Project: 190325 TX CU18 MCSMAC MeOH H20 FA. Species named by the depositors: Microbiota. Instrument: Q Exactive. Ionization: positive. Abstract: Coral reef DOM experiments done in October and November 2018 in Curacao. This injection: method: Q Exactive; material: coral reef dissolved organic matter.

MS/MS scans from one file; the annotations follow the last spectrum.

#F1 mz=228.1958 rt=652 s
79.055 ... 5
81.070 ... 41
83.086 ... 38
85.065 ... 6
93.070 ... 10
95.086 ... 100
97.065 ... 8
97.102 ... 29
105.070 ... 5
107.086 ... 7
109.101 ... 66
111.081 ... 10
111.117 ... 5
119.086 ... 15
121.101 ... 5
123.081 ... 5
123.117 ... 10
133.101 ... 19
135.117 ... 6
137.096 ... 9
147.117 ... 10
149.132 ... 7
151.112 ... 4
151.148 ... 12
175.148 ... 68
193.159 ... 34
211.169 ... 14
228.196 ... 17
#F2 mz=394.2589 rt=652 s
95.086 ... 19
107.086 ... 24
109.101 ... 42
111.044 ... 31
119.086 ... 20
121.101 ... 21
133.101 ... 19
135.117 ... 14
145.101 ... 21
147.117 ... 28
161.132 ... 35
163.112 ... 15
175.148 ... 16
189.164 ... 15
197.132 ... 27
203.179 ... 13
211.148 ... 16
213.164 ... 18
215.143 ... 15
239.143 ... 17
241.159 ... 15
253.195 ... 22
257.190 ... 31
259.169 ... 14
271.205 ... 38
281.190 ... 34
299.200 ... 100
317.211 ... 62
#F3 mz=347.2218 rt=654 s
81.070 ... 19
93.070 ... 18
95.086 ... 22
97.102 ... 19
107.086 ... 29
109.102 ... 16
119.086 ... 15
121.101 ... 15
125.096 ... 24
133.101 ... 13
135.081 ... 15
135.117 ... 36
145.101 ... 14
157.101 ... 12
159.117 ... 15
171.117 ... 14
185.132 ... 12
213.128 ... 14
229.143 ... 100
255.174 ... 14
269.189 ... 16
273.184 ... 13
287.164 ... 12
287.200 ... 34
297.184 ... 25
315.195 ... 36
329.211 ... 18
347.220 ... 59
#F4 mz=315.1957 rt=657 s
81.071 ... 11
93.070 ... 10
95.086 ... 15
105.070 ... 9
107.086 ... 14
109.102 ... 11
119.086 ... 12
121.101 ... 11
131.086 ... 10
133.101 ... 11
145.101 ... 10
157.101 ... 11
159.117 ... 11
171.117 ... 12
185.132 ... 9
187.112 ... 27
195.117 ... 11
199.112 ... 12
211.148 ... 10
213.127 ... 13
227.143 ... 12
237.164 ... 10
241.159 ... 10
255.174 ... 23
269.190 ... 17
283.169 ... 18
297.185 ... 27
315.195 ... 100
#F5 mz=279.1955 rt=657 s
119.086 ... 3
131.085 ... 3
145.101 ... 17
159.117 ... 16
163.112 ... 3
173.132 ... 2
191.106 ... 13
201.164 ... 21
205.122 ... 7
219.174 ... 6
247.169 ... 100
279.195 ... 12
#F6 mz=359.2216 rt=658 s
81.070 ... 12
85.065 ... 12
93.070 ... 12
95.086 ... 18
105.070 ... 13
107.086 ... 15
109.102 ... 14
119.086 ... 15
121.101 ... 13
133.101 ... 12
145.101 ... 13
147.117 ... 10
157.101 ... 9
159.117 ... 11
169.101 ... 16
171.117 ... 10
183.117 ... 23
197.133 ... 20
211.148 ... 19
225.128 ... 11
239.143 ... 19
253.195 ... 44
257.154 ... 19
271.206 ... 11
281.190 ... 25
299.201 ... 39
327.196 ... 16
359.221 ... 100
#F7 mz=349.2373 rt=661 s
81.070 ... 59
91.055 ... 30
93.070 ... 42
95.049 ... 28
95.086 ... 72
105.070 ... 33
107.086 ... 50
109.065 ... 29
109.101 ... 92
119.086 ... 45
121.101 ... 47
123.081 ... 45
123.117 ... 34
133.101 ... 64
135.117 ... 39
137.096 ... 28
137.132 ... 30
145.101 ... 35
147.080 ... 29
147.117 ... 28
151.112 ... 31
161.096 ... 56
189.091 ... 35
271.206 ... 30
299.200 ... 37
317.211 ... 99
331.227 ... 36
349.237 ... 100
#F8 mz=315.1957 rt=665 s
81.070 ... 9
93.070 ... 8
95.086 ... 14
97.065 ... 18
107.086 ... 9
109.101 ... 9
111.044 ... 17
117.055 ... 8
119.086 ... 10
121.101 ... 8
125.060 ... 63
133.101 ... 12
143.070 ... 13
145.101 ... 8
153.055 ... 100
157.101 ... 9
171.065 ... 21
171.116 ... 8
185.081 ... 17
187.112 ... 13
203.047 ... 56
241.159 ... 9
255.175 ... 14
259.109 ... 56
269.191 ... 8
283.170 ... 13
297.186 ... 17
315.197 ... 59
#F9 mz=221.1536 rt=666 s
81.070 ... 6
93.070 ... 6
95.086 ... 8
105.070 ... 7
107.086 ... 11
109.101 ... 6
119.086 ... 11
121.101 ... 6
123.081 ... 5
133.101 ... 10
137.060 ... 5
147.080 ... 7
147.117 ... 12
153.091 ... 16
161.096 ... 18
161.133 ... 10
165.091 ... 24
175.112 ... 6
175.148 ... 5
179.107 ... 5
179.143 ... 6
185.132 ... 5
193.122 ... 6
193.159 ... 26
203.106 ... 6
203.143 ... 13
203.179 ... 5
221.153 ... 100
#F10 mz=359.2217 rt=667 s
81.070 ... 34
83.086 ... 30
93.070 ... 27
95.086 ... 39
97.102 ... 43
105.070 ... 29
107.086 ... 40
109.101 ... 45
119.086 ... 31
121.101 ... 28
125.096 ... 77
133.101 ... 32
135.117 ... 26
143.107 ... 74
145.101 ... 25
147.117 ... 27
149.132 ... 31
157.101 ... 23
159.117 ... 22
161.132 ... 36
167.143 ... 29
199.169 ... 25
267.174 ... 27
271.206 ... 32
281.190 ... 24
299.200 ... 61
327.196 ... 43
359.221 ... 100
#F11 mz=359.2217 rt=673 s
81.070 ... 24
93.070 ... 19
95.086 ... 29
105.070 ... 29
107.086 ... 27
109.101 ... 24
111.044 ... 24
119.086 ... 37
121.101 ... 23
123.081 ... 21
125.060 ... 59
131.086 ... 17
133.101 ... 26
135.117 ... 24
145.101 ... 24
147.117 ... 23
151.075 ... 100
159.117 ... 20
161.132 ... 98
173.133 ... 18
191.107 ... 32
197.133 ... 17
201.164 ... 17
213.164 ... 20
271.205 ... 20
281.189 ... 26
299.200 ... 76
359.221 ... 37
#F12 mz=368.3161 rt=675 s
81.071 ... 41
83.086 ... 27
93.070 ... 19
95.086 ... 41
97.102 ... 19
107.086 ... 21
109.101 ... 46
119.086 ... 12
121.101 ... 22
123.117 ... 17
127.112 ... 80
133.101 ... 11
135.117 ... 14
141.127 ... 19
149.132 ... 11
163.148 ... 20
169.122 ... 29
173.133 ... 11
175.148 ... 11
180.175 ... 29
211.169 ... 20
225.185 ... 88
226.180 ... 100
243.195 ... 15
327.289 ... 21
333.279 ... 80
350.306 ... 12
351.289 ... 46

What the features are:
F1 (228.1958): The ion is C13H26NO2+.
Assigned peaks: m/z 228.196 C13H26NO2+ (precursor) | m/z 211.169 C13H23O2+ loss of NH3 | m/z 193.159 C13H21O+ loss of H2O + NH3 | m/z 175.148 C13H19+ loss of 2 H2O + NH3 | m/z 151.148 C11H19+ loss of C2H7NO2 | m/z 151.112 C10H15O+ loss of C3H11NO | m/z 149.132 C11H17+ loss of C2H9NO2 | m/z 147.117 C11H15+ loss of C2H11NO2 | m/z 135.117 C10H15+ loss of C3H11NO2 | m/z 133.101 C10H13+ loss of C3H13NO2 | m/z 123.117 C9H15+ | m/z 123.081 C8H11O+ | m/z 121.101 C9H13+ | m/z 119.086 C9H11+ | m/z 111.117 C8H15+ | m/z 111.081 C7H11O+ | m/z 109.101 C8H13+ | m/z 107.086 C8H11+ | m/z 105.070 C8H9+ | m/z 97.102 C7H13+ | m/z 97.065 C6H9O+ | m/z 95.086 C7H11+ | m/z 93.070 C7H9+ | m/z 85.065 C5H9O+ | m/z 83.086 C6H11+ | m/z 81.070 C6H9+ | m/z 79.055 C6H7+
F2 (394.2589): Likely formula C22H32O5 ([M+NH4]+, ion C22H36NO5+).
Assigned peaks: m/z 299.200 C20H27O2+ loss of C2H9NO3 | m/z 281.190 C20H25O+ | m/z 271.205 C19H27O+ | m/z 259.169 C17H23O2+ | m/z 257.190 C18H25O+ | m/z 253.195 C19H25+ | m/z 215.143 C15H19O+ | m/z 213.164 C16H21+ | m/z 211.148 C16H19+ | m/z 203.179 C15H23+ | m/z 197.132 C15H17+ | m/z 189.164 C14H21+ | m/z 175.148 C13H19+ | m/z 163.112 C11H15O+ | m/z 161.132 C12H17+ | m/z 147.117 C11H15+ | m/z 145.101 C11H13+ | m/z 135.117 C10H15+ | m/z 133.101 C10H13+ | m/z 121.101 C9H13+ | m/z 119.086 C9H11+ | m/z 111.044 C6H7O2+ | m/z 109.101 C8H13+ | m/z 107.086 C8H11+ | m/z 95.086 C7H11+
F3 (347.2218): The ion is C21H31O4+.
Assigned peaks: m/z 347.220 C21H31O4+ (precursor) | m/z 287.164 C18H23O3+ loss of C3H8O | m/z 229.143 C12H21O4+ | m/z 213.128 C15H17O+ | m/z 185.132 C14H17+ | m/z 171.117 C13H15+ | m/z 159.117 C12H15+ | m/z 157.101 C12H13+ | m/z 145.101 C11H13+ | m/z 135.117 C10H15+ | m/z 135.081 C9H11O+ | m/z 133.101 C10H13+ | m/z 125.096 C8H13O+ | m/z 121.101 C9H13+ | m/z 119.086 C9H11+ | m/z 109.102 C8H13+ | m/z 107.086 C8H11+ | m/z 97.102 C7H13+ | m/z 95.086 C7H11+ | m/z 93.070 C7H9+ | m/z 81.070 C6H9+
F4 (315.1957): The ion is C20H27O3+. Likely class: Prenol lipids.
Assigned peaks: m/z 315.195 C20H27O3+ (precursor) | m/z 255.174 C18H23O+ loss of C2H4O2 | m/z 241.159 C17H21O+ loss of C3H6O2 | m/z 237.164 C18H21+ loss of C2H6O3 | m/z 227.143 C16H19O+ loss of C4H8O2 | m/z 213.127 C15H17O+ | m/z 211.148 C16H19+ | m/z 199.112 C14H15O+ | m/z 195.117 C15H15+ | m/z 187.112 C13H15O+ | m/z 185.132 C14H17+ | m/z 171.117 C13H15+ | m/z 159.117 C12H15+ | m/z 157.101 C12H13+ | m/z 145.101 C11H13+ | m/z 133.101 C10H13+ | m/z 131.086 C10H11+ | m/z 121.101 C9H13+ | m/z 119.086 C9H11+ | m/z 109.102 C8H13+ | m/z 107.086 C8H11+ | m/z 105.070 C8H9+ | m/z 95.086 C7H11+ | m/z 93.070 C7H9+ | m/z 81.071 C6H9+
F5 (279.1955): The ion is C17H27O3+.
Assigned peaks: m/z 279.195 C17H27O3+ (precursor) | m/z 247.169 C16H23O2+ loss of CH4O | m/z 219.174 C15H23O+ loss of C2H4O2 | m/z 205.122 C13H17O2+ loss of C4H10O | m/z 201.164 C15H21+ loss of C2H6O3 | m/z 191.106 C12H15O2+ loss of C5H12O | m/z 159.117 C12H15+ | m/z 145.101 C11H13+
F6 (359.2216): The ion is C22H31O4+.
Assigned peaks: m/z 359.221 C22H31O4+ (precursor) | m/z 327.196 C21H27O3+ loss of CH4O | m/z 299.201 C20H27O2+ loss of C2H4O2 | m/z 281.190 C20H25O+ loss of C2H6O3 | m/z 271.206 C19H27O+ loss of C3H4O3 | m/z 257.154 C17H21O2+ | m/z 253.195 C19H25+ | m/z 239.143 C17H19O+ | m/z 225.128 C16H17O+ | m/z 211.148 C16H19+ | m/z 197.133 C15H17+ | m/z 183.117 C14H15+ | m/z 171.117 C13H15+ | m/z 169.101 C13H13+ | m/z 159.117 C12H15+ | m/z 157.101 C12H13+ | m/z 147.117 C11H15+ | m/z 145.101 C11H13+ | m/z 133.101 C10H13+ | m/z 121.101 C9H13+ | m/z 119.086 C9H11+ | m/z 109.102 C8H13+ | m/z 107.086 C8H11+ | m/z 105.070 C8H9+ | m/z 95.086 C7H11+ | m/z 93.070 C7H9+ | m/z 85.065 C5H9O+ | m/z 81.070 C6H9+
F7 (349.2373): The ion is C21H33O4+.
Assigned peaks: m/z 349.237 C21H33O4+ (precursor) | m/z 331.227 C21H31O3+ loss of H2O | m/z 317.211 C20H29O3+ loss of CH4O | m/z 299.200 C20H27O2+ loss of CH6O2 | m/z 271.206 C19H27O+ loss of C2H6O3 | m/z 189.091 C12H13O2+ | m/z 161.096 C11H13O+ | m/z 151.112 C10H15O+ | m/z 147.117 C11H15+ | m/z 147.080 C10H11O+ | m/z 145.101 C11H13+ | m/z 137.132 C10H17+ | m/z 137.096 C9H13O+ | m/z 135.117 C10H15+ | m/z 133.101 C10H13+ | m/z 123.117 C9H15+ | m/z 123.081 C8H11O+ | m/z 121.101 C9H13+ | m/z 119.086 C9H11+ | m/z 109.101 C8H13+ | m/z 109.065 C7H9O+ | m/z 107.086 C8H11+ | m/z 105.070 C8H9+ | m/z 95.086 C7H11+ | m/z 95.049 C6H7O+ | m/z 93.070 C7H9+ | m/z 91.055 C7H7+ | m/z 81.070 C6H9+
F8 (315.1957): The ion is C20H27O3+.
Assigned peaks: m/z 315.197 C20H27O3+ (precursor) | m/z 297.186 C20H25O2+ loss of H2O | m/z 283.170 C19H23O2+ loss of CH4O | m/z 269.191 C19H25O+ loss of CH2O2 | m/z 255.175 C18H23O+ loss of C2H4O2 | m/z 241.159 C17H21O+ loss of C3H6O2 | m/z 187.112 C13H15O+ | m/z 171.116 C13H15+ | m/z 157.101 C12H13+ | m/z 153.055 C8H9O3+ | m/z 145.101 C11H13+ | m/z 143.070 C7H11O3+ | m/z 133.101 C10H13+ | m/z 125.060 C7H9O2+ | m/z 121.101 C9H13+ | m/z 119.086 C9H11+ | m/z 117.055 C5H9O3+ | m/z 111.044 C6H7O2+ | m/z 109.101 C8H13+ | m/z 107.086 C8H11+ | m/z 97.065 C6H9O+ | m/z 95.086 C7H11+ | m/z 93.070 C7H9+ | m/z 81.070 C6H9+
F9 (221.1536): Likely formula C14H20O2 ([M+H]+, ion C14H21O2+).
Assigned peaks: m/z 221.153 C14H21O2+ (precursor) | m/z 203.143 C14H19O+ loss of H2O | m/z 193.159 C13H21O+ loss of CO | m/z 193.122 C12H17O2+ loss of C2H4 | m/z 185.132 C14H17+ loss of 2 H2O | m/z 179.143 C12H19O+ loss of C2H2O | m/z 179.107 C11H15O2+ loss of C3H6 | m/z 175.148 C13H19+ loss of CH2O2 | m/z 175.112 C12H15O+ loss of C2H6O | m/z 165.091 C10H13O2+ loss of C4H8 | m/z 161.133 C12H17+ loss of C2H4O2 | m/z 161.096 C11H13O+ loss of C3H8O | m/z 153.091 C9H13O2+ loss of C5H8 | m/z 147.117 C11H15+ loss of C3H6O2 | m/z 147.080 C10H11O+ loss of C4H10O | m/z 137.060 C8H9O2+ loss of C6H12 | m/z 133.101 C10H13+ loss of C4H8O2 | m/z 123.081 C8H11O+ loss of C6H10O | m/z 121.101 C9H13+ | m/z 119.086 C9H11+ | m/z 109.101 C8H13+ | m/z 107.086 C8H11+ | m/z 105.070 C8H9+ | m/z 95.086 C7H11+ | m/z 93.070 C7H9+ | m/z 81.070 C6H9+
F10 (359.2217): The ion is C22H31O4+.
Assigned peaks: m/z 359.221 C22H31O4+ (precursor) | m/z 327.196 C21H27O3+ loss of CH4O | m/z 299.200 C20H27O2+ loss of C2H4O2 | m/z 281.190 C20H25O+ loss of C2H6O3 | m/z 271.206 C19H27O+ loss of C3H4O3 | m/z 267.174 C19H23O+ loss of C3H8O3 | m/z 199.169 C12H23O2+ | m/z 167.143 C11H19O+ | m/z 161.132 C12H17+ | m/z 159.117 C12H15+ | m/z 157.101 C12H13+ | m/z 149.132 C11H17+ | m/z 147.117 C11H15+ | m/z 145.101 C11H13+ | m/z 143.107 C8H15O2+ | m/z 135.117 C10H15+ | m/z 133.101 C10H13+ | m/z 125.096 C8H13O+ | m/z 121.101 C9H13+ | m/z 119.086 C9H11+ | m/z 109.101 C8H13+ | m/z 107.086 C8H11+ | m/z 105.070 C8H9+ | m/z 97.102 C7H13+ | m/z 95.086 C7H11+ | m/z 93.070 C7H9+ | m/z 83.086 C6H11+ | m/z 81.070 C6H9+
F11 (359.2217): The ion is C22H31O4+.
Assigned peaks: m/z 359.221 C22H31O4+ (precursor) | m/z 213.164 C16H21+ | m/z 201.164 C15H21+ | m/z 197.133 C15H17+ | m/z 191.107 C12H15O2+ | m/z 173.133 C13H17+ | m/z 161.132 C12H17+ | m/z 159.117 C12H15+ | m/z 151.075 C9H11O2+ | m/z 147.117 C11H15+ | m/z 145.101 C11H13+ | m/z 135.117 C10H15+ | m/z 133.101 C10H13+ | m/z 131.086 C10H11+ | m/z 125.060 C7H9O2+ | m/z 123.081 C8H11O+ | m/z 121.101 C9H13+ | m/z 119.086 C9H11+ | m/z 111.044 C6H7O2+ | m/z 109.101 C8H13+ | m/z 107.086 C8H11+ | m/z 105.070 C8H9+ | m/z 95.086 C7H11+ | m/z 93.070 C7H9+ | m/z 81.070 C6H9+
F12 (368.3161): Likely formula C22H41NO3 ([M+H]+, ion C22H42NO3+).
Assigned peaks: m/z 351.289 C22H39O3+ loss of NH3 | m/z 350.306 C22H40NO2+ loss of H2O | m/z 333.279 C22H37O2+ loss of H2O + NH3 | m/z 327.289 C20H39O3+ loss of C2H3N | m/z 243.195 C14H27O3+ | m/z 226.180 C13H24NO2+ | m/z 225.185 C14H25O2+ | m/z 211.169 C13H23O2+ | m/z 180.175 C12H22N+ | m/z 175.148 C13H19+ | m/z 173.133 C13H17+ | m/z 169.122 C10H17O2+ | m/z 163.148 C12H19+ | m/z 149.132 C11H17+ | m/z 141.127 C9H17O+ | m/z 135.117 C10H15+ | m/z 133.101 C10H13+ | m/z 127.112 C8H15O+ | m/z 123.117 C9H15+ | m/z 121.101 C9H13+ | m/z 119.086 C9H11+ | m/z 109.101 C8H13+ | m/z 107.086 C8H11+ | m/z 97.102 C7H13+ | m/z 95.086 C7H11+ | m/z 93.070 C7H9+ | m/z 83.086 C6H11+ | m/z 81.071 C6H9+
